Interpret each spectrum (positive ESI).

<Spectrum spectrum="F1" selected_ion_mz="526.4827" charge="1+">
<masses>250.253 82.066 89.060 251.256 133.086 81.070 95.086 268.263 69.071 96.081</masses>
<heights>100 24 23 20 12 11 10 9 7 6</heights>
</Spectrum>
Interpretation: The ion is C32H64NO4+. Confidence 1.00. Elutes at 13.6 min.
Peak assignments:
69.071 C5H9+
81.070 C6H9+
82.066 C5H8N+
95.086 C7H11+
96.081 C6H10N+
250.253 C17H32N+
268.263 C17H34NO+

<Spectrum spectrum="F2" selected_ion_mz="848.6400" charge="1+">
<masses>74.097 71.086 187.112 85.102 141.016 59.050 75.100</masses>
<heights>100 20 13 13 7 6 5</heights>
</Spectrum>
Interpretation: No confident match or formula. Elutes at 13.5 min.

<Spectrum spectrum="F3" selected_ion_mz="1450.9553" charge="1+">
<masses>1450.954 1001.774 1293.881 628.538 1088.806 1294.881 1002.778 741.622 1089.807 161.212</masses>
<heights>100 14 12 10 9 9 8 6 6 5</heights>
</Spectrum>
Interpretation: No annotation. Elutes at 13.6 min.

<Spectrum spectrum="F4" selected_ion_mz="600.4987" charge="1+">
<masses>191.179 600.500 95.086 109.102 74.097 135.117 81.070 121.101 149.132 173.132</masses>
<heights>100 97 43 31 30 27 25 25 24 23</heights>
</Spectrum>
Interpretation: Formula C38H65NO4 ([M+H]+), rings plus double bonds: 7. No structure assigned. Elutes at 13.5 min.
Peak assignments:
74.097 C4H12N+
81.070 C6H9+
95.086 C7H11+
109.102 C8H13+
191.179 C14H23+
600.500 precursor

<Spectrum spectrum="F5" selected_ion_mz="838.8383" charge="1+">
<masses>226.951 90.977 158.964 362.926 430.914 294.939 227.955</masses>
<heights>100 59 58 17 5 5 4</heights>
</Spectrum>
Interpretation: Not annotated. Elutes at 13.6 min.

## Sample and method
Source given for the study: environmental samples
Instrument: Q Exactive HF
Preparation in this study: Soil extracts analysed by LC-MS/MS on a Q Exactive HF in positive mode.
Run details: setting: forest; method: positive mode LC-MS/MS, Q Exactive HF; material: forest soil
Data set: Tuebingen Forest Soil Meta-Metabolome
Tags: Soil, Meta-Metabolome
Accession: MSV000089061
